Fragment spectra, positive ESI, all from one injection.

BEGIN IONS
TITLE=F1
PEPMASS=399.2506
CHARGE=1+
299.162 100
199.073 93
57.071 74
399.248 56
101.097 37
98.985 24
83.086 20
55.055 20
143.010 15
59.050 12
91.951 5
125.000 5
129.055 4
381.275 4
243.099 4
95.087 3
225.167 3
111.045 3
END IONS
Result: [M+H]+, C18H39O7P, C(COCCCC)OP(=O)(OCCOCCCC)OCCOCCCC, Tri(butoxyethyl)phosphate [level 2] A positional isomer or stereoisomer could give the same spectrum. Compound class: Organic acids and derivatives > Organic phosphoric acids and derivatives. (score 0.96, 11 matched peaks). RT = 4.8 min.
Peak formulas, by exact mass: m/z 399.248 C18H40O7P+ precursor; m/z 299.162 C12H28O6P+; m/z 243.099 C8H20O6P+; m/z 199.073 C6H16O5P+; m/z 143.010 C2H8O5P+; m/z 125.000 C2H6O4P+; m/z 101.097 C6H13O+; m/z 98.985 H4O4P+; m/z 83.086 C6H11+; m/z 59.050 C3H7O+; m/z 57.071 C4H9+; m/z 55.055 C4H7+

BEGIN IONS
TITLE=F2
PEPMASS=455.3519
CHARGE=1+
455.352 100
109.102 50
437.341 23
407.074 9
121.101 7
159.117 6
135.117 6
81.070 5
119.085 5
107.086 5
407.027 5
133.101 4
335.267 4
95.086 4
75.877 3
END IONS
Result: Composition C30H47O3+; not identified further. RT = 4.8 min.
Peak formulas, by exact mass: m/z 455.352 C30H47O3+ precursor; m/z 159.117 C12H15+; m/z 135.117 C10H15+; m/z 121.101 C9H13+; m/z 119.085 C9H11+; m/z 109.102 C8H13+; m/z 107.086 C8H11+; m/z 95.086 C7H11+; m/z 81.070 C6H9+

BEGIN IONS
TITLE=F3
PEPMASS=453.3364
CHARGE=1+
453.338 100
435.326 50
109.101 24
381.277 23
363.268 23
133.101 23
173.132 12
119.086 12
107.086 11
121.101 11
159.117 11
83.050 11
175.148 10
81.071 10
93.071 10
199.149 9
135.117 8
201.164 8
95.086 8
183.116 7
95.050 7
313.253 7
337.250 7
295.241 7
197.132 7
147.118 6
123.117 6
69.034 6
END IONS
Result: Composition C30H45O3+; not identified further. RT = 4.8 min.
Peak formulas, by exact mass: m/z 453.338 C30H45O3+ precursor; m/z 435.326 C30H43O2+ loss of H2O; m/z 363.268 C26H35O+ loss of C4H10O2; m/z 313.253 C22H33O+; m/z 201.164 C15H21+; m/z 199.149 C15H19+; m/z 197.132 C15H17+; m/z 175.148 C13H19+; m/z 173.132 C13H17+; m/z 159.117 C12H15+; m/z 147.118 C11H15+; m/z 135.117 C10H15+; m/z 123.117 C9H15+; m/z 121.101 C9H13+; m/z 119.086 C9H11+; m/z 109.101 C8H13+; m/z 107.086 C8H11+; m/z 95.086 C7H11+; m/z 95.050 C6H7O+; m/z 93.071 C7H9+; m/z 83.050 C5H7O+; m/z 81.071 C6H9+; m/z 69.034 C4H5O+

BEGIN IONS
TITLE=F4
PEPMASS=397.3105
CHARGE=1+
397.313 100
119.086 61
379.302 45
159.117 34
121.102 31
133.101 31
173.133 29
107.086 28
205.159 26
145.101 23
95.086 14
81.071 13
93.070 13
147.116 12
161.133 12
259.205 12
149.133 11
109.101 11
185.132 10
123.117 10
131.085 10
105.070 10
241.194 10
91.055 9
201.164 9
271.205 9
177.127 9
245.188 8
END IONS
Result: Composition C27H41O2+; not identified further. RT = 4.8 min.
Peak formulas, by exact mass: m/z 397.313 C27H41O2+ precursor; m/z 379.302 C27H39O+ loss of H2O; m/z 259.205 C18H27O+; m/z 205.159 C14H21O+; m/z 201.164 C15H21+; m/z 185.132 C14H17+; m/z 173.133 C13H17+; m/z 161.133 C12H17+; m/z 159.117 C12H15+; m/z 149.133 C11H17+; m/z 147.116 C11H15+; m/z 145.101 C11H13+; m/z 131.085 C10H11+; m/z 123.117 C9H15+; m/z 121.102 C9H13+; m/z 119.086 C9H11+; m/z 109.101 C8H13+; m/z 107.086 C8H11+; m/z 105.070 C8H9+; m/z 95.086 C7H11+; m/z 93.070 C7H9+; m/z 91.055 C7H7+; m/z 81.071 C6H9+

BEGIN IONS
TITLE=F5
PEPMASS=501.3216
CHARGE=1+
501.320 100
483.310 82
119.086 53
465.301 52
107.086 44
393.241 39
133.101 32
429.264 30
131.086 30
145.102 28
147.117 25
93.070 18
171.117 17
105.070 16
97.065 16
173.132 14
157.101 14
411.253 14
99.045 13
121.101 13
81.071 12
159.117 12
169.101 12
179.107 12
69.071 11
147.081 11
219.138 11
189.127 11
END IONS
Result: Composition C30H45O6+; not identified further. RT = 4.9 min.
Peak formulas, by exact mass: m/z 501.320 C30H45O6+ precursor; m/z 483.310 C30H43O5+ loss of H2O; m/z 465.301 C30H41O4+ loss of 2 H2O; m/z 429.264 C26H37O5+ loss of C4H8O; m/z 411.253 C26H35O4+ loss of C4H10O2; m/z 219.138 C14H19O2+; m/z 189.127 C13H17O+; m/z 179.107 C11H15O2+; m/z 171.117 C13H15+; m/z 169.101 C13H13+; m/z 159.117 C12H15+; m/z 157.101 C12H13+; m/z 147.117 C11H15+; m/z 147.081 C10H11O+; m/z 145.102 C11H13+; m/z 131.086 C10H11+; m/z 121.101 C9H13+; m/z 119.086 C9H11+; m/z 107.086 C8H11+; m/z 105.070 C8H9+; m/z 99.045 C5H7O2+; m/z 97.065 C6H9O+; m/z 93.070 C7H9+; m/z 81.071 C6H9+; m/z 69.071 C5H9+

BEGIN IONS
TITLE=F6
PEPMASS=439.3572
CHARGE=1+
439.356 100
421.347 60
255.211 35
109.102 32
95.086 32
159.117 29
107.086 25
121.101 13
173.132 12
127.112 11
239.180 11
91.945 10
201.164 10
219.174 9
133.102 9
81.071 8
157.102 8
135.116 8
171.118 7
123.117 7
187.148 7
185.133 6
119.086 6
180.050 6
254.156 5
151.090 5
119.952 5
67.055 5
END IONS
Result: Unknown. RT = 4.9 min

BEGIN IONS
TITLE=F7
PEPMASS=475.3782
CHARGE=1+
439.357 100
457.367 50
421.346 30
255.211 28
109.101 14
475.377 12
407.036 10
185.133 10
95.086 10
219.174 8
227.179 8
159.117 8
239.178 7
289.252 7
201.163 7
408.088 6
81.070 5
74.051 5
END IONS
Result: Composition C30H51O4+; not identified further. RT = 4.9 min.
Peak formulas, by exact mass: m/z 475.377 C30H51O4+ precursor; m/z 457.367 C30H49O3+ loss of H2O; m/z 439.357 C30H47O2+ loss of 2 H2O; m/z 255.211 C19H27+; m/z 219.174 C15H23O+; m/z 201.163 C15H21+; m/z 185.133 C14H17+; m/z 159.117 C12H15+; m/z 109.101 C8H13+; m/z 95.086 C7H11+; m/z 81.070 C6H9+

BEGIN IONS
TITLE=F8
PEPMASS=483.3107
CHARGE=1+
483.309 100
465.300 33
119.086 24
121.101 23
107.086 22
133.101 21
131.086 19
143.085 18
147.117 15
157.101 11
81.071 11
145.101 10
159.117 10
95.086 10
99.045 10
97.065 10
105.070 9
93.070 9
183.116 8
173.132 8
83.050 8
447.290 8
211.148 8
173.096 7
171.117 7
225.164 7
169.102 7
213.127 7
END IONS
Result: Composition C30H43O5+; not identified further. RT = 4.9 min.
Peak formulas, by exact mass: m/z 483.309 C30H43O5+ precursor; m/z 465.300 C30H41O4+ loss of H2O; m/z 447.290 C30H39O3+ loss of 2 H2O; m/z 225.164 C17H21+; m/z 211.148 C16H19+; m/z 183.116 C14H15+; m/z 173.132 C13H17+; m/z 173.096 C12H13O+; m/z 171.117 C13H15+; m/z 169.102 C13H13+; m/z 159.117 C12H15+; m/z 157.101 C12H13+; m/z 147.117 C11H15+; m/z 145.101 C11H13+; m/z 143.085 C11H11+; m/z 131.086 C10H11+; m/z 121.101 C9H13+; m/z 119.086 C9H11+; m/z 107.086 C8H11+; m/z 105.070 C8H9+; m/z 99.045 C5H7O2+; m/z 97.065 C6H9O+; m/z 95.086 C7H11+; m/z 93.070 C7H9+; m/z 83.050 C5H7O+; m/z 81.071 C6H9+

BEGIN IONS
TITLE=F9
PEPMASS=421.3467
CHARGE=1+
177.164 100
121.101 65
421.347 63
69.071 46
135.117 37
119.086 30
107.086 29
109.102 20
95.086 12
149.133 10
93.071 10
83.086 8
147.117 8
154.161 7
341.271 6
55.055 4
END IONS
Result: Composition C30H45O+; not identified further. Likely class: Prenol lipids. RT = 5.1 min.
Peak formulas, by exact mass: m/z 421.347 C30H45O+ precursor; m/z 177.164 C13H21+; m/z 149.133 C11H17+; m/z 147.117 C11H15+; m/z 135.117 C10H15+; m/z 121.101 C9H13+; m/z 119.086 C9H11+; m/z 109.102 C8H13+; m/z 107.086 C8H11+; m/z 95.086 C7H11+; m/z 93.071 C7H9+; m/z 83.086 C6H11+; m/z 69.071 C5H9+; m/z 55.055 C4H7+

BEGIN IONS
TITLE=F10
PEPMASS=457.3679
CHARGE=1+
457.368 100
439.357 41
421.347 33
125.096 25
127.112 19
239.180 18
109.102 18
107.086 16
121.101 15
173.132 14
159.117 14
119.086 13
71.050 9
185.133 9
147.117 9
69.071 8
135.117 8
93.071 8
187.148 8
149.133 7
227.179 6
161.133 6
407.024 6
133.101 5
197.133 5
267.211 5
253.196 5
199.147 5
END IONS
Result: Composition C30H49O3+; not identified further. RT = 5.2 min.
Peak formulas, by exact mass: m/z 457.368 C30H49O3+ precursor; m/z 439.357 C30H47O2+ loss of H2O; m/z 421.347 C30H45O+ loss of 2 H2O; m/z 267.211 C20H27+; m/z 253.196 C19H25+; m/z 239.180 C18H23+; m/z 197.133 C15H17+; m/z 187.148 C14H19+; m/z 185.133 C14H17+; m/z 173.132 C13H17+; m/z 161.133 C12H17+; m/z 159.117 C12H15+; m/z 149.133 C11H17+; m/z 147.117 C11H15+; m/z 135.117 C10H15+; m/z 127.112 C8H15O+; m/z 125.096 C8H13O+; m/z 121.101 C9H13+; m/z 119.086 C9H11+; m/z 109.102 C8H13+; m/z 107.086 C8H11+; m/z 93.071 C7H9+; m/z 71.050 C4H7O+; m/z 69.071 C5H9+

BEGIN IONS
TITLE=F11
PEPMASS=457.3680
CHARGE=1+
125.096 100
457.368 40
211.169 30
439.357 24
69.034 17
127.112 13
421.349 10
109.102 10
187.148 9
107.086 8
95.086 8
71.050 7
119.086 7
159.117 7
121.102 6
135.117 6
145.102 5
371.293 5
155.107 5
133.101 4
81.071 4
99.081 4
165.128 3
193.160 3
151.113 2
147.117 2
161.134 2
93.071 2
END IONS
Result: Composition C30H49O3+; not identified further. RT = 5.2 min.
Peak formulas, by exact mass: m/z 457.368 C30H49O3+ precursor; m/z 439.357 C30H47O2+ loss of H2O; m/z 421.349 C30H45O+ loss of 2 H2O; m/z 211.169 C13H23O2+; m/z 187.148 C14H19+; m/z 159.117 C12H15+; m/z 155.107 C9H15O2+; m/z 145.102 C11H13+; m/z 135.117 C10H15+; m/z 127.112 C8H15O+; m/z 125.096 C8H13O+; m/z 121.102 C9H13+; m/z 119.086 C9H11+; m/z 109.102 C8H13+; m/z 107.086 C8H11+; m/z 95.086 C7H11+; m/z 81.071 C6H9+; m/z 71.050 C4H7O+; m/z 69.034 C4H5O+

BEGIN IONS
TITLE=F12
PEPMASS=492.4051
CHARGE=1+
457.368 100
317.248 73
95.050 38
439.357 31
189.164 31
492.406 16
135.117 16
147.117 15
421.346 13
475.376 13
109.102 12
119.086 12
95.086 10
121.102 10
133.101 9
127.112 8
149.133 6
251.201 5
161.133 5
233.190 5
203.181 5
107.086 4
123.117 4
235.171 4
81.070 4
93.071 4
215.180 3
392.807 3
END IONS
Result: Composition C30H54NO4+; not identified further. RT = 5.3 min.
Peak formulas, by exact mass: m/z 492.406 C30H54NO4+ precursor; m/z 457.368 C30H49O3+ loss of H2O + NH3; m/z 439.357 C30H47O2+ loss of 2 H2O + NH3; m/z 317.248 C21H33O2+; m/z 251.201 C16H27O2+; m/z 233.190 C16H25O+; m/z 203.181 C15H23+; m/z 189.164 C14H21+; m/z 161.133 C12H17+; m/z 149.133 C11H17+; m/z 147.117 C11H15+; m/z 135.117 C10H15+; m/z 127.112 C8H15O+; m/z 123.117 C9H15+; m/z 121.102 C9H13+; m/z 119.086 C9H11+; m/z 109.102 C8H13+; m/z 107.086 C8H11+; m/z 95.086 C7H11+; m/z 95.050 C6H7O+

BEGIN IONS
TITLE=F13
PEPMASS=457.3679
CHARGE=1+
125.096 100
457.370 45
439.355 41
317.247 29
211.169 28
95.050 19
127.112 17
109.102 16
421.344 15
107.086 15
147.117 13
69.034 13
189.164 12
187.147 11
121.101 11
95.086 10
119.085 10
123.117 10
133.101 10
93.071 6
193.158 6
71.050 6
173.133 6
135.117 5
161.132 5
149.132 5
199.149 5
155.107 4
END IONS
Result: Composition C30H49O3+; not identified further. May be an in-source fragment of F12. RT = 5.3 min.
Peak formulas, by exact mass: m/z 457.370 C30H49O3+ precursor; m/z 317.247 C21H33O2+; m/z 211.169 C13H23O2+; m/z 199.149 C15H19+; m/z 189.164 C14H21+; m/z 173.133 C13H17+; m/z 161.132 C12H17+; m/z 155.107 C9H15O2+; m/z 149.132 C11H17+; m/z 147.117 C11H15+; m/z 135.117 C10H15+; m/z 127.112 C8H15O+; m/z 125.096 C8H13O+; m/z 123.117 C9H15+; m/z 121.101 C9H13+; m/z 119.085 C9H11+; m/z 109.102 C8H13+; m/z 107.086 C8H11+; m/z 95.086 C7H11+; m/z 95.050 C6H7O+; m/z 93.071 C7H9+; m/z 71.050 C4H7O+; m/z 69.034 C4H5O+

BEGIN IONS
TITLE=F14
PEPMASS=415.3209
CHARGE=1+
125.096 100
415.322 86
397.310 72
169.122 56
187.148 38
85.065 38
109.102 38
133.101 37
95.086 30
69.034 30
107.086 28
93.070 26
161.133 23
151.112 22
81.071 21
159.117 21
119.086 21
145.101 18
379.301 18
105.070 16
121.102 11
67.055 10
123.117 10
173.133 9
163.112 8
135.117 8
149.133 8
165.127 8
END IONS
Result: Composition C27H43O3+; not identified further. Likely class: Steroids and steroid derivatives. RT = 5.3 min.
Peak formulas, by exact mass: m/z 415.322 C27H43O3+ precursor; m/z 397.310 C27H41O2+ loss of H2O; m/z 379.301 C27H39O+ loss of 2 H2O; m/z 187.148 C14H19+; m/z 173.133 C13H17+; m/z 169.122 C10H17O2+; m/z 165.127 C11H17O+; m/z 163.112 C11H15O+; m/z 161.133 C12H17+; m/z 159.117 C12H15+; m/z 151.112 C10H15O+; m/z 149.133 C11H17+; m/z 145.101 C11H13+; m/z 135.117 C10H15+; m/z 125.096 C8H13O+; m/z 123.117 C9H15+; m/z 121.102 C9H13+; m/z 119.086 C9H11+; m/z 109.102 C8H13+; m/z 107.086 C8H11+; m/z 105.070 C8H9+; m/z 95.086 C7H11+; m/z 93.070 C7H9+; m/z 85.065 C5H9O+; m/z 81.071 C6H9+; m/z 69.034 C4H5O+; m/z 67.055 C5H7+

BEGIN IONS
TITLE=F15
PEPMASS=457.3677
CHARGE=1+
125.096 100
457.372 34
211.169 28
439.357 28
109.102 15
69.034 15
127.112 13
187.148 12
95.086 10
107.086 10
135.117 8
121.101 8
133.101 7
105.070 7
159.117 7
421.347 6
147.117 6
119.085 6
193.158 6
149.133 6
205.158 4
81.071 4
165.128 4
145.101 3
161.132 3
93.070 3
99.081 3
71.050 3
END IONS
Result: Composition C30H49O3+; not identified further. Possibly an in-source product of F12. RT = 5.3 min.
Peak formulas, by exact mass: m/z 457.372 C30H49O3+ precursor; m/z 439.357 C30H47O2+ loss of H2O; m/z 421.347 C30H45O+ loss of 2 H2O; m/z 211.169 C13H23O2+; m/z 187.148 C14H19+; m/z 159.117 C12H15+; m/z 149.133 C11H17+; m/z 147.117 C11H15+; m/z 135.117 C10H15+; m/z 127.112 C8H15O+; m/z 125.096 C8H13O+; m/z 121.101 C9H13+; m/z 119.085 C9H11+; m/z 109.102 C8H13+; m/z 107.086 C8H11+; m/z 105.070 C8H9+; m/z 95.086 C7H11+; m/z 69.034 C4H5O+

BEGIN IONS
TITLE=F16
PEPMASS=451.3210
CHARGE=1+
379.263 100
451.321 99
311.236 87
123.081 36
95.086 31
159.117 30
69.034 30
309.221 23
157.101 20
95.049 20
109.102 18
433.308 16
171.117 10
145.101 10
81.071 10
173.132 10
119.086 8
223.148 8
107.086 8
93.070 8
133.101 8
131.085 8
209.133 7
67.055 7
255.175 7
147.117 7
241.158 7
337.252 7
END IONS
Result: Composition C30H43O3+; not identified further. RT = 5.5 min.
Peak formulas, by exact mass: m/z 451.321 C30H43O3+ precursor; m/z 379.263 C26H35O2+ loss of C4H8O; m/z 255.175 C18H23O+; m/z 209.133 C16H17+; m/z 173.132 C13H17+; m/z 171.117 C13H15+; m/z 159.117 C12H15+; m/z 157.101 C12H13+; m/z 147.117 C11H15+; m/z 145.101 C11H13+; m/z 131.085 C10H11+; m/z 123.081 C8H11O+; m/z 119.086 C9H11+; m/z 109.102 C8H13+; m/z 107.086 C8H11+; m/z 95.086 C7H11+; m/z 95.049 C6H7O+; m/z 93.070 C7H9+; m/z 81.071 C6H9+; m/z 69.034 C4H5O+; m/z 67.055 C5H7+

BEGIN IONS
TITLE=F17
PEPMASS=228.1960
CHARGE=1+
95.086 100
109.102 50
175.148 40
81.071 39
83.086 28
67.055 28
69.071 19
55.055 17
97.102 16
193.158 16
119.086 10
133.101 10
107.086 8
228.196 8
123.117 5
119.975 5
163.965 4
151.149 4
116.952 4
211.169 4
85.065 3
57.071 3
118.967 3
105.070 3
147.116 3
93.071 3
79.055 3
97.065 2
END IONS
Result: Composition C13H26NO2+; not identified further. RT = 5.5 min.
Peak formulas, by exact mass: m/z 228.196 C13H26NO2+ precursor; m/z 175.148 C13H19+ loss of 2 H2O + NH3; m/z 151.149 C11H19+ loss of C2H7NO2; m/z 123.117 C9H15+; m/z 119.086 C9H11+; m/z 109.102 C8H13+; m/z 107.086 C8H11+; m/z 97.102 C7H13+; m/z 95.086 C7H11+; m/z 83.086 C6H11+; m/z 81.071 C6H9+; m/z 69.071 C5H9+; m/z 67.055 C5H7+; m/z 55.055 C4H7+

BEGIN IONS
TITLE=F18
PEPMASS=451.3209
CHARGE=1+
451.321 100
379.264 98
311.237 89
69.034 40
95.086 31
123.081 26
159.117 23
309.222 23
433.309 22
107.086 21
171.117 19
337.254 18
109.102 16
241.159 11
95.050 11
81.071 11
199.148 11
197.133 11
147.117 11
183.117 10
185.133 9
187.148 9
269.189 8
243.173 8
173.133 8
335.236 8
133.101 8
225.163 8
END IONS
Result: Composition C30H43O3+; not identified further. RT = 5.5 min.
Peak formulas, by exact mass: m/z 451.321 C30H43O3+ precursor; m/z 379.264 C26H35O2+ loss of C4H8O; m/z 337.254 C24H33O+; m/z 311.237 C22H31O+; m/z 309.222 C22H29O+; m/z 241.159 C17H21O+; m/z 199.148 C15H19+; m/z 197.133 C15H17+; m/z 187.148 C14H19+; m/z 185.133 C14H17+; m/z 183.117 C14H15+; m/z 173.133 C13H17+; m/z 171.117 C13H15+; m/z 159.117 C12H15+; m/z 147.117 C11H15+; m/z 123.081 C8H11O+; m/z 109.102 C8H13+; m/z 107.086 C8H11+; m/z 95.086 C7H11+; m/z 95.050 C6H7O+; m/z 81.071 C6H9+; m/z 69.034 C4H5O+

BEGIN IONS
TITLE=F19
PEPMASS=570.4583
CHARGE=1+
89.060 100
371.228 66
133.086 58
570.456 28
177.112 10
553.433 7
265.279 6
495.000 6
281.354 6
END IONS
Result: Likely formula C29H60O9 ([M+NH4]+, ion C29H64NO9+). Likely class: Organooxygen compounds. RT = 5.6 min.
Peak formulas, by exact mass: m/z 570.456 C29H64NO9+ precursor; m/z 553.433 C29H61O9+ loss of NH3; m/z 371.228 C16H35O9+; m/z 177.112 C8H17O4+; m/z 89.060 C4H9O2+
Ranked candidates for C29H60O9 [M+NH4]+: CCCCCCCCCCCC(C)OCCOCCOCCOCCOCCOCCOCCOCCO 26%; CCCCCCCCCCCCCOCCOCCOCCOCCOCCOCCOCCOCCO 14%; CCCCCCCCCCC(CC)OCCOCCOCCOCCOCCOCCOCCOCCO (in silico) 4%; CCCCCCC(CCCCCC)OCCOCCOCCOCCOCCOCCOCCOCCO (in silico) 3%; not listed 53%

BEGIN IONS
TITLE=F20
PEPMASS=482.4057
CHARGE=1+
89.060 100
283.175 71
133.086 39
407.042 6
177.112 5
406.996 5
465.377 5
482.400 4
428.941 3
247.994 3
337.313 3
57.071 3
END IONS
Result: Likely formula C25H52O7 ([M+NH4]+, ion C25H56NO7+). Likely class: Organooxygen compounds. RT = 5.6 min.
Peak formulas, by exact mass: m/z 283.175 C12H27O7+
Ranked candidates for C25H52O7 [M+NH4]+: CCCCCCCCCCCCCOCCOCCOCCOCCOCCOCCO 28%; CCCCCCCCCCCC(C)OCCOCCOCCOCCOCCOCCO (in silico) 6%; not listed 66%

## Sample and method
Organism: Aglaia simplicifolia
Acquired on: Q Exactive
Extract: ethyl acetate (100%)
Method: Q Exactive, reverse phase C18, ESI positive
Material: leaves
Title: sdiv ecometabolomics toydataset
Keywords: ecometabolomics
MassIVE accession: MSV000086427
